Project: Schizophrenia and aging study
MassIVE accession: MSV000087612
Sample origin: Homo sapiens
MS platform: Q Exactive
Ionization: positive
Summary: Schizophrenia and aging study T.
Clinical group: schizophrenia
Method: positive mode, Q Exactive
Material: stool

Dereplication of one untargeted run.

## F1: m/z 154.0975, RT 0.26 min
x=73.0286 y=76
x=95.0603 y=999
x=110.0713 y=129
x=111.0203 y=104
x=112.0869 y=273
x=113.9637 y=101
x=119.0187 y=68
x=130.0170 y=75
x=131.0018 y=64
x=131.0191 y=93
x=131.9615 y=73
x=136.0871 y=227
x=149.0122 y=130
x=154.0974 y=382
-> C7H12N3O+; most likely C7H11N3O as [M+H]+. No structure assigned. Estimated probability 1.00.
Assigned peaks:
  95.0603 C5H7N2+ (loss of C2H5NO)
  110.0713 C5H8N3+ (loss of C2H4O)
  112.0869 C5H10N3+ (loss of C2H2O)
  136.0871 C7H10N3+ (loss of H2O)
  154.0974 C7H12N3O+ (precursor)
Candidates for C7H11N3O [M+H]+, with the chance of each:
  0.26 N-Acetylhistamine, CC(=O)NCCc1c[nH]cn1
  0.06 N-[2-(1H-imidazol-2-yl)ethyl]acetamide, CC(=O)NCCc1ncc[nH]1
  0.68 not listed

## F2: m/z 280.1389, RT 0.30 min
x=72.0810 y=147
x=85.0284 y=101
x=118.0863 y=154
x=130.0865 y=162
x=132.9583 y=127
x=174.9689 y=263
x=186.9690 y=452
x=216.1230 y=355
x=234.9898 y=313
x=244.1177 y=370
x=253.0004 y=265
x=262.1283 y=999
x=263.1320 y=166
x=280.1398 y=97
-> C11H22NO7+; most likely C11H21NO7 as [M+H]+. No structure assigned. Class: Carboxylic acids and derivatives. Estimated probability 0.94.
Assigned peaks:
  72.0810 C4H10N+
  85.0284 C4H5O2+
  118.0863 C5H12NO2+
  130.0865 C6H12NO2+
  216.1230 C10H18NO4+ (loss of CH2O2 + H2O)
  244.1177 C11H18NO5+ (loss of 2 H2O)
  262.1283 C11H20NO6+ (loss of H2O)
  280.1398 C11H22NO7+ (precursor)
Candidates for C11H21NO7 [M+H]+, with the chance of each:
  0.15 N-(1-Deoxy-1-fructosyl)valine, CC(C)C(NCC1(O)OC(CO)C(O)C1O)C(=O)O
  0.08 CC(C)C(NCC(=O)C(O)C(O)C(O)CO)C(=O)O
  0.07 N-(1-deoxy-fructopyranos-1-yl)-valine betaine, CC(C)C(NCC1(O)OCC(O)C(O)C1O)C(=O)O
  0.70 not listed

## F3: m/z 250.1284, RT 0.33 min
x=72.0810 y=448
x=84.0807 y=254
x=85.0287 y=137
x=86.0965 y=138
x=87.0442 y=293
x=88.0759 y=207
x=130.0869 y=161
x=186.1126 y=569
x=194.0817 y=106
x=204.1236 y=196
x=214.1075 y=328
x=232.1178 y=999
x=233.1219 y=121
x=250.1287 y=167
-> C10H20NO6+; most likely C10H19NO6 as [M+H]+. No structure assigned. Class: Carboxylic acids and derivatives. Estimated probability 0.92.
Assigned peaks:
  72.0810 C4H10N+
  84.0807 C5H10N+
  85.0287 C4H5O2+
  86.0965 C5H12N+
  87.0442 C4H7O2+
  88.0759 C4H10NO+
  130.0869 C6H12NO2+
  186.1126 C9H16NO3+ (loss of CH2O2 + H2O)
  204.1236 C9H18NO4+ (loss of CH2O2)
  214.1075 C10H16NO4+ (loss of 2 H2O)
  232.1178 C10H18NO5+ (loss of H2O)
  250.1287 C10H20NO6+ (precursor)
Candidates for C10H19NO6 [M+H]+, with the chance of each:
  0.14 CC(C)C(NCC1(O)OCC(O)C1O)C(=O)O (in silico)
  0.13 CC(C)C(NCC(=O)C(O)C(O)CO)C(=O)O
  0.04 O=C(O)CCCCNCC1(O)OCC(O)C1O
  0.69 not listed

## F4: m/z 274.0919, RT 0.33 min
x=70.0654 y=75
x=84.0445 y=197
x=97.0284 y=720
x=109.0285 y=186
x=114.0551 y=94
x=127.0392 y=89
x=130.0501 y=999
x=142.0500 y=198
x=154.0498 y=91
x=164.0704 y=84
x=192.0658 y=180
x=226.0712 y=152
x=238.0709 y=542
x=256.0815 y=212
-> Ion formula C11H16NO7+; adduct and structure open. Class: Carboxylic acids and derivatives. Estimated probability 0.99.
Assigned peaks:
  70.0654 C4H8N+
  84.0445 C4H6NO+
  97.0284 C5H5O2+
  109.0285 C6H5O2+
  114.0551 C5H8NO2+
  127.0392 C6H7O3+
  130.0501 C5H8NO3+
  142.0500 C6H8NO3+
  154.0498 C7H8NO3+
  164.0704 C9H10NO2+
  192.0658 C10H10NO3+ (loss of CH6O4)
  226.0712 C10H12NO5+ (loss of CH4O2)
  238.0709 C11H12NO5+ (loss of 2 H2O)
  256.0815 C11H14NO6+ (loss of H2O)
Candidates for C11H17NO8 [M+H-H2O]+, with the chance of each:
  0.12 N-Fructosyl pyroglutamate, O=C(O)C1CCC(=O)N1CC1(O)OC(CO)C(O)C1O
  0.07 O=C(O)C1CCC(=O)N1CC1(O)OCC(O)C(O)C1O
  0.04 O=C(CN1C(=O)CCC1C(=O)O)C(O)C(O)C(O)CO
  0.77 not listed

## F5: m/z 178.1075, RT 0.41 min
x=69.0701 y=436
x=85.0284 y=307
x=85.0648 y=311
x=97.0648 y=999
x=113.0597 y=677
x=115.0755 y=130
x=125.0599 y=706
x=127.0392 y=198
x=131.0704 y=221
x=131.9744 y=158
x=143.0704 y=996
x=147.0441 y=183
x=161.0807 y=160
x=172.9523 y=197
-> C7H16NO4+; most likely C7H12O4 as [M+NH4]+. No structure assigned. Estimated probability 0.98.
Assigned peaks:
  69.0701 C5H9+
  85.0284 C4H5O2+ (loss of C3H11NO2)
  85.0648 C5H9O+ (loss of C2H7NO3)
  97.0648 C6H9O+ (loss of CH7NO3)
  113.0597 C6H9O2+ (loss of CH7NO2)
  115.0755 C6H11O2+ (loss of CH5NO2)
  125.0599 C7H9O2+ (loss of 2 H2O + NH3)
  131.0704 C6H11O3+ (loss of CH5NO)
  143.0704 C7H11O3+ (loss of H2O + NH3)
  161.0807 C7H13O4+ (loss of NH3)

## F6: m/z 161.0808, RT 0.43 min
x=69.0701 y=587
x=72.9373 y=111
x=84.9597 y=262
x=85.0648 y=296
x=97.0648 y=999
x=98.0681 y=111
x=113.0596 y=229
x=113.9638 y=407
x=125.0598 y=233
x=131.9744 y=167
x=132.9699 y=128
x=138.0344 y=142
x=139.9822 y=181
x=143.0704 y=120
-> C7H13O4+; most likely C7H12O4 as [M+H]+. No structure assigned. Estimated probability 0.98.
Assigned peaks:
  69.0701 C5H9+ (loss of C2H4O4)
  85.0648 C5H9O+ (loss of C2H4O3)
  97.0648 C6H9O+ (loss of CH2O2 + H2O)
  113.0596 C6H9O2+ (loss of CH4O2)
  125.0598 C7H9O2+ (loss of 2 H2O)
  143.0704 C7H11O3+ (loss of H2O)

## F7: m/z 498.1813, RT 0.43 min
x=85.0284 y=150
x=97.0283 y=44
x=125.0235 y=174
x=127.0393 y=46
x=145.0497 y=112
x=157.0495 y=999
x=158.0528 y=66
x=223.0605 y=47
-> C19H32NO14+; most likely C19H28O14 as [M+NH4]+. No structure assigned. Estimated probability 0.98.
Assigned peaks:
  85.0284 C4H5O2+
  97.0283 C5H5O2+
  125.0235 C6H5O3+
  127.0393 C6H7O3+
  145.0497 C6H9O4+
  157.0495 C7H9O4+
  223.0605 C11H11O5+
Candidates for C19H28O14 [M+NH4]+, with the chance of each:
  0.09 COc1cc(OC2OC(COC3OC(CO)C(O)C(O)C3O)C(O)C(O)C2O)cc(O)c1O (in silico)
  0.04 COc1c(O)cc(OC2OC(COC3OC(CO)C(O)C(O)C3O)C(O)C(O)C2O)cc1O (in silico)
  0.87 not listed

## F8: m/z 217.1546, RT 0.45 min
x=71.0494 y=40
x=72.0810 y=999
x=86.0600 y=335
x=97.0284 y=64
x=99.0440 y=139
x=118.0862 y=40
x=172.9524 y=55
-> C10H21N2O3+; most likely C10H20N2O3 as [M+H]+. No structure assigned. Class: Carboxylic acids and derivatives. Estimated probability 0.96.
Assigned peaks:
  71.0494 C4H7O+
  72.0810 C4H10N+
  86.0600 C4H8NO+
  97.0284 C5H5O2+
  99.0440 C5H7O2+
  118.0862 C5H12NO2+ (loss of C5H9NO)
Candidates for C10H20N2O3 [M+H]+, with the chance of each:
  0.19 Valylvaline, CC(C)C(N)C(=O)NC(C(=O)O)C(C)C
  0.81 not listed

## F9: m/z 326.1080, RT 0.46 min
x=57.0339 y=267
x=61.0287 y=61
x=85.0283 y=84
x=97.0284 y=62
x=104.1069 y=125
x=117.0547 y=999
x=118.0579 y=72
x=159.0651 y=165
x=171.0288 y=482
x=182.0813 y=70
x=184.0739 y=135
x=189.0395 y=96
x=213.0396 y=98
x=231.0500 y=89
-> C11H20NO10+; most likely C11H16O10 as [M+NH4]+. No structure assigned. Estimated probability 0.97.
Assigned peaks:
  57.0339 C3H5O+
  61.0287 C2H5O2+
  85.0283 C4H5O2+
  97.0284 C5H5O2+
  117.0547 C5H9O3+
  159.0651 C7H11O4+
  171.0288 C7H7O5+
  182.0813 C9H12NO3+
  184.0739 C9H12O4+•
  189.0395 C7H9O6+
  213.0396 C9H9O6+
  231.0500 C9H11O7+ (loss of C2H9NO3)

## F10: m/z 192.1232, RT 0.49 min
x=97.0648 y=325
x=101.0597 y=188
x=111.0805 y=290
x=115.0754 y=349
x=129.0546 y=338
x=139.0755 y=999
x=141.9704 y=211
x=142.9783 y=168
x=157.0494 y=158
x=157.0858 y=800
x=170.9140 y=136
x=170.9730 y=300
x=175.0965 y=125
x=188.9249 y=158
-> C8H18NO4+; most likely C8H14O4 as [M+NH4]+. No structure assigned. Estimated probability 0.96.
Assigned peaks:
  97.0648 C6H9O+ (loss of C2H9NO3)
  101.0597 C5H9O2+ (loss of C3H9NO2)
  111.0805 C7H11O+ (loss of CH7NO3)
  115.0754 C6H11O2+ (loss of C2H7NO2)
  129.0546 C6H9O3+ (loss of C2H9NO)
  139.0755 C8H11O2+ (loss of 2 H2O + NH3)
  157.0858 C8H13O3+ (loss of H2O + NH3)
  175.0965 C8H15O4+ (loss of NH3)

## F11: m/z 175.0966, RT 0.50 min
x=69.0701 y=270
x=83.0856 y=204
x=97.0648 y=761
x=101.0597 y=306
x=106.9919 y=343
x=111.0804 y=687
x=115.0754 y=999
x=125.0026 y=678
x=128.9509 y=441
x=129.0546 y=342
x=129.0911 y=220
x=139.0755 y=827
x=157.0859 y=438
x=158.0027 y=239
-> C8H15O4+; most likely C8H14O4 as [M+H]+. No structure assigned. Estimated probability 0.90.
Assigned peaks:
  69.0701 C5H9+
  83.0856 C6H11+ (loss of C2H4O4)
  97.0648 C6H9O+ (loss of C2H6O3)
  101.0597 C5H9O2+ (loss of C3H6O2)
  111.0804 C7H11O+ (loss of CH2O2 + H2O)
  115.0754 C6H11O2+ (loss of C2H4O2)
  129.0546 C6H9O3+ (loss of C2H6O)
  129.0911 C7H13O2+ (loss of CH2O2)
  139.0755 C8H11O2+ (loss of 2 H2O)
  157.0859 C8H13O3+ (loss of H2O)

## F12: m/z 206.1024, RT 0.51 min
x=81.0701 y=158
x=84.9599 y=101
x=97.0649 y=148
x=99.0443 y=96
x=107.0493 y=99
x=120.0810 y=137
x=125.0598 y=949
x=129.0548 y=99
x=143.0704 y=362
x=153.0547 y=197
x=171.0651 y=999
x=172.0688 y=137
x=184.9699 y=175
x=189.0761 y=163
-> C8H16NO5+; most likely C8H12O5 as [M+NH4]+. No structure assigned. Estimated probability 0.97.
Assigned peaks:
  81.0701 C6H9+
  97.0649 C6H9O+
  99.0443 C5H7O2+
  107.0493 C7H7O+ (loss of CH9NO4)
  125.0598 C7H9O2+ (loss of CH7NO3)
  129.0548 C6H9O3+ (loss of C2H7NO2)
  143.0704 C7H11O3+ (loss of CH5NO2)
  153.0547 C8H9O3+ (loss of 2 H2O + NH3)
  171.0651 C8H11O4+ (loss of H2O + NH3)
  189.0761 C8H13O5+ (loss of NH3)

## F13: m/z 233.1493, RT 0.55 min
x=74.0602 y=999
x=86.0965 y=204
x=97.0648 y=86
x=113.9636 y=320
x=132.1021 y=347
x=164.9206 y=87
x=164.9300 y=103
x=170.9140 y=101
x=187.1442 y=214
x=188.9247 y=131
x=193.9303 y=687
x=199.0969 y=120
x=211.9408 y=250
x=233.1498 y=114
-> C10H21N2O4+; most likely C10H20N2O4 as [M+H]+. No structure assigned. Class: Carboxylic acids and derivatives. Estimated probability 0.98.
Assigned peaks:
  74.0602 C3H8NO+
  86.0965 C5H12N+
  97.0648 C6H9O+
  132.1021 C6H14NO2+
  187.1442 C9H19N2O2+ (loss of CH2O2)
  233.1498 C10H21N2O4+ (precursor)

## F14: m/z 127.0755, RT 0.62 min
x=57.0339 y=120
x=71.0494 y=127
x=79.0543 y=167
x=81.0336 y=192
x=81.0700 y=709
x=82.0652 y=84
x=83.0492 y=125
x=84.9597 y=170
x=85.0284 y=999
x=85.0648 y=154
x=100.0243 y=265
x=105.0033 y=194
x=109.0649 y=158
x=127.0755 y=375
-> Ion formula C7H11O2+; adduct and structure open. Estimated probability 1.00.
Assigned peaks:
  57.0339 C3H5O+ (loss of C4H6O)
  71.0494 C4H7O+ (loss of C3H4O)
  79.0543 C6H7+ (loss of CH4O2)
  81.0336 C5H5O+ (loss of C2H6O)
  81.0700 C6H9+ (loss of CH2O2)
  83.0492 C5H7O+ (loss of C2H4O)
  85.0284 C4H5O2+ (loss of C3H6)
  85.0648 C5H9O+ (loss of C2H2O)
  109.0649 C7H9O+ (loss of H2O)
  127.0755 C7H11O2+ (precursor)

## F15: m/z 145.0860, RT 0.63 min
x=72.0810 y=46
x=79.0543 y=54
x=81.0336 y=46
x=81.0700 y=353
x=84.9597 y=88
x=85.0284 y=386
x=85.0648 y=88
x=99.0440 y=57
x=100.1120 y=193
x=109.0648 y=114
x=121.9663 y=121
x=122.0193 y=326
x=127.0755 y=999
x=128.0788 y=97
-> C7H13O3+; most likely C7H12O3 as [M+H]+. No structure assigned. Estimated probability 0.95.
Assigned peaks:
  79.0543 C6H7+ (loss of CH6O3)
  81.0336 C5H5O+ (loss of C2H8O2)
  81.0700 C6H9+ (loss of CH2O2 + H2O)
  85.0284 C4H5O2+ (loss of C3H8O)
  85.0648 C5H9O+ (loss of C2H4O2)
  99.0440 C5H7O2+ (loss of C2H6O)
  109.0648 C7H9O+ (loss of 2 H2O)
  127.0755 C7H11O2+ (loss of H2O)
Candidates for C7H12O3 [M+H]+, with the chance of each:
  0.06 3-(oxolan-2-yl)propanoic acid, O=C(O)CCC1CCCO1
  0.04 5-(2-hydroxypropyl)oxolan-2-one, CC(O)CC1CCC(=O)O1
  0.90 not listed

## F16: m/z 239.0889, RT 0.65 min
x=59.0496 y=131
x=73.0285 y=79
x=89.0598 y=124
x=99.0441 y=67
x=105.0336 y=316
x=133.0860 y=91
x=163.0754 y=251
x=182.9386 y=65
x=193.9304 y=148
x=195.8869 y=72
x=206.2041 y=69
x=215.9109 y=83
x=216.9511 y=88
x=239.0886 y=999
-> Ion formula C10H16NaO5+; adduct and structure open. This ion alone may not settle the call. Estimated probability 0.94.
Assigned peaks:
  59.0496 C3H7O+
  73.0285 C3H5O2+
  89.0598 C4H9O2+
  99.0441 C5H7O2+
  105.0336 C7H5O+
  133.0860 C6H13O3+
  163.0754 C10H11O2+ (loss of H5NaO3)
  239.0886 C10H16NaO5+ (precursor)

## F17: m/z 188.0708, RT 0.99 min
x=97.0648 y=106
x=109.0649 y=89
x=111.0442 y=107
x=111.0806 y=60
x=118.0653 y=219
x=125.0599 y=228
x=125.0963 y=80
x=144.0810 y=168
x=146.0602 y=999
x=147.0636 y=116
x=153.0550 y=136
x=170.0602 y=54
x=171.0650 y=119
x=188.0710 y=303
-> Ion formula C11H10NO2+; adduct and structure open. Estimated probability 1.00.
Assigned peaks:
  111.0442 C6H7O2+ (loss of C5H3N)
  118.0653 C8H8N+ (loss of C3H2O2)
  144.0810 C10H10N+ (loss of CO2)
  146.0602 C9H8NO+ (loss of C2H2O)
  170.0602 C11H8NO+ (loss of H2O)
  188.0710 C11H10NO2+ (precursor)

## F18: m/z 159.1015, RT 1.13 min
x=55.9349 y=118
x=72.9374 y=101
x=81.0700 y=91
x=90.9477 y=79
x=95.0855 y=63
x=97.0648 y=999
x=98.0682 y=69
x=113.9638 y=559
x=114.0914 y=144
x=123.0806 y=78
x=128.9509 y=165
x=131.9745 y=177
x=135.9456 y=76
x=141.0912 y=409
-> C8H15O3+; most likely C8H14O3 as [M+H]+. No structure assigned. Estimated probability 0.95.
Assigned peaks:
  81.0700 C6H9+ (loss of C2H6O3)
  95.0855 C7H11+ (loss of CH2O2 + H2O)
  97.0648 C6H9O+ (loss of C2H6O2)
  123.0806 C8H11O+ (loss of 2 H2O)
  141.0912 C8H13O2+ (loss of H2O)

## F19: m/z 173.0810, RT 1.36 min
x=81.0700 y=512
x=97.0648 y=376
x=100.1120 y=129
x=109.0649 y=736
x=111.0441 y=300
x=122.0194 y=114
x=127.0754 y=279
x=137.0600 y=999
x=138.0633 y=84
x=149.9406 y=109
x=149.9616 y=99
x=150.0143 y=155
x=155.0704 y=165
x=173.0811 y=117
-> Ion formula C8H13O4+; adduct and structure open. Estimated probability 1.00.
Assigned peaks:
  81.0700 C6H9+ (loss of C2H4O4)
  97.0648 C6H9O+ (loss of C2H4O3)
  109.0649 C7H9O+ (loss of CH2O2 + H2O)
  111.0441 C6H7O2+ (loss of C2H6O2)
  127.0754 C7H11O2+ (loss of CH2O2)
  137.0600 C8H9O2+ (loss of 2 H2O)
  155.0704 C8H11O3+ (loss of H2O)
  173.0811 C8H13O4+ (precursor)

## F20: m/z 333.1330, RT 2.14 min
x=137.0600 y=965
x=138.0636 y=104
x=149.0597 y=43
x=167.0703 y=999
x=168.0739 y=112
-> Ion formula C18H21O6+; adduct and structure open. Estimated probability 1.00.
Assigned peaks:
  137.0600 C8H9O2+
  149.0597 C9H9O2+
  167.0703 C9H11O3+
